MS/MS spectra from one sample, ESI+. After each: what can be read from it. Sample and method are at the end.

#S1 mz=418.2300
86.0963 (9, C5H12N+), 124.0393 (13, C6H6NO2+), 142.1239 (6), 145.0614 (13), 170.0445 (22), 187.0722 (22, C10H9N3O+•), 187.1440 (100, C9H19N2O2+), 188.1475 (13), 204.0968 (14, C7H14N3O4+), 215.1387 (15, C10H19N2O3+)
Assignment: Likely formula C17H31N5O7 ([M+H]+, ion C17H32N5O7+). Likely class: Polypeptides. Confidence 0.98. RT 0.8 min.
Structure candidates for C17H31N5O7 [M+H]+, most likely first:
- CCC(C)C(NC(=O)C(N)C(C)O)C(=O)NC(CC(N)=O)C(=O)NC(C)C(=O)O (in silico): 0.04
- CC(C)CC(NC(=O)C(N)C(C)O)C(=O)NC(CC(N)=O)C(=O)NC(C)C(=O)O (in silico): 0.04
- CC(C)CC(N)C(=O)NC(C(=O)NC(CC(N)=O)C(=O)NC(C)C(=O)O)C(C)O (in silico): 0.03
- something else: 0.89

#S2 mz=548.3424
72.0808 (11, C4H10N+), 86.0959 (18, C5H12N+), 120.0803 (64, C8H10N+), 157.1335 (93, C8H17N2O+), 185.1273 (100, C9H17N2O2+), 219.1479 (33, C13H19N2O+), 247.1429 (22, C14H19N2O2+), 265.1536 (50, C14H21N2O3+), 266.1562 (12), 284.1946 (42, C14H26N3O3+)
Assignment: Likely formula C28H45N5O6 ([M+H]+, ion C28H46N5O6+). Confidence 0.96. RT 3.9 min.

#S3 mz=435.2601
86.0964 (33, C5H12N+), 110.0714 (6, C5H8N3+), 120.0802 (100, C8H10N+), 121.0848 (9), 177.1024 (78, C10H13N2O+), 178.1037 (7), 205.0971 (13, C11H13N2O2+), 231.1701 (15, C11H23N2O3+), 233.1661 (4)
Assignment: Likely formula C22H34N4O5 ([M+H]+, ion C22H35N4O5+). Likely class: Polypeptides. Confidence 1.00. RT 3.6 min.
Structure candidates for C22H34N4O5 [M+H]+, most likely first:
- CC(C)CC(NC(=O)C(Cc1ccccc1)NC(=O)CN)C(=O)NC(C(=O)O)C(C)C (in silico): 0.18
- something else: 0.82

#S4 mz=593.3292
124.0751 (6, C7H10NO+), 180.1010 (100, C10H14NO2+), 181.1045 (11), 303.1670 (58, C17H23N2O3+), 304.1714 (14), 343.1644 (15, C19H23N2O4+), 344.1706 (14, C19H24N2O4+•), 345.1775 (4, C19H25N2O4+), 468.2439 (14, C26H34N3O5+), 469.2417 (5, C25H33N4O5+)
Assignment: Likely formula C33H44N4O6 ([M+H]+, ion C33H45N4O6+). Confidence 0.98. RT 5.4 min.
Structure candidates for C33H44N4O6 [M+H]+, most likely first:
- Urobilinogen, CCC1=C(C)C(Cc2[nH]c(Cc3[nH]c(CC4NC(=O)C(C)=C4CC)c(C)c3CCC(=O)O)c(CCC(=O)O)c2C)NC1=O: 0.47
- CCC1=C(C)C(Cc2[nH]c(Cc3[nH]c(CC4NC(=O)C(CC)=C4C)c(C)c3CCC(=O)O)c(CCC(=O)O)c2C)NC1=O: 0.14
- something else: 0.39

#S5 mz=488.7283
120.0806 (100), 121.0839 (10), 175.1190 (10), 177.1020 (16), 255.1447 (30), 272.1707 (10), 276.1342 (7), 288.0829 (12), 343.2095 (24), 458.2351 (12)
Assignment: No annotation. RT 2.5 min.

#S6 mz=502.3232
86.0967 (40, C5H12N+), 155.1164 (33, C8H15N2O+), 171.1124 (64, C8H15N2O2+), 173.1276 (75, C8H17N2O2+), 212.1389 (34, C10H18N3O2+), 231.1700 (39, C11H23N2O3+), 240.1343 (24), 254.1489 (100, C12H20N3O3+), 272.1612 (80), 325.2234 (51)
Assignment: Likely formula C23H43N5O7 ([M+H]+, ion C23H44N5O7+). Confidence 0.97. RT 3.2 min.

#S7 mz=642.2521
110.0700 (11, C5H8N3+), 136.0780 (7), 156.0770 (57), 157.0799 (8), 235.1155 (34, C10H19O6+), 247.1091 (13), 253.1291 (100, C11H17N4O3+), 254.1361 (10), 602.0156 (12), 642.2501 (66, C29H36N7O10+ (precursor))
Assignment: Likely formula C29H35N7O10 ([M+H]+, ion C29H36N7O10+). Confidence 0.99. RT 1.4 min.
Structure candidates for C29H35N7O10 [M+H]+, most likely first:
- O=C(O)CC(NC(=O)C(Cc1ccc(O)cc1)NC(=O)C1CCC(=O)N1)C(=O)N1CCCC1C(=O)NC(Cc1cnc[nH]1)C(=O)O (in silico): 0.22
- something else: 0.78

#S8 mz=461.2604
86.0969 (11, C5H12N+), 102.0541 (15, C4H8NO2+), 132.1019 (24, C6H14NO2+), 183.1119 (38, C9H15N2O2+), 187.1441 (17, C9H19N2O2+), 201.1223 (100, C9H17N2O3+), 203.1190 (14), 215.1373 (15, C10H19N2O3+), 229.1168 (14, C10H17N2O4+), 233.1484 (36, C10H21N2O4+)
Assignment: Likely formula C20H36N4O8 ([M+H]+, ion C20H37N4O8+). Confidence 0.97. RT 2.9 min.
Structure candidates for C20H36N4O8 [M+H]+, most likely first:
- CC(C)CC(NC(=O)C(NC(=O)C(NC(=O)C(N)CCC(=O)O)C(C)C)C(C)O)C(=O)O (in silico): 0.08
- CCC(C)C(NC(=O)C(NC(=O)C(NC(=O)C(N)CCC(=O)O)C(C)C)C(C)O)C(=O)O (in silico): 0.05
- something else: 0.87

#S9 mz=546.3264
70.0647 (9, C4H8N+), 86.0968 (5, C5H12N+), 120.0803 (15, C8H10N+), 136.0747 (8, C8H10NO+), 183.1473 (4), 191.1172 (33, C11H15N2O+), 192.1187 (6), 219.1129 (26, C12H15N2O2+), 229.1533 (100, C11H21N2O3+), 230.1566 (14)
Assignment: Likely formula C28H43N5O6 ([M+H]+, ion C28H44N5O6+). Likely class: Polypeptides. Confidence 0.95. RT 3.7 min.

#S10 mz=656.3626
120.0799 (25, C8H10N+), 136.0756 (35, C8H10NO+), 233.1637 (68, C14H21N2O+), 234.1664 (15), 249.1588 (26, C14H21N2O2+), 261.1590 (100, C15H21N2O2+), 262.1621 (17), 277.1548 (15, C15H21N2O3+), 283.1289 (19, C13H19N2O5+), 374.2442 (30)
Assignment: Likely formula C34H49N5O8 ([M+H]+, ion C34H50N5O8+). Confidence 0.99. RT 3.8 min.
Structure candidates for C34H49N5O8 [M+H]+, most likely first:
- CC(C)CC(NC(=O)C(N)Cc1ccccc1)C(=O)NC(CC(C)C)C(=O)NC(Cc1ccc(O)cc1)C(=O)NC(C(=O)O)C(C)O (in silico): 0.11
- something else: 0.89

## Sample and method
Organism or sample type: Mus musculus
Instrument: impact
Method: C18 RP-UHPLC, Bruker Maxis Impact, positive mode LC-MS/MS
Tags: GNPS, Metabolomics, mus musculus
Accession: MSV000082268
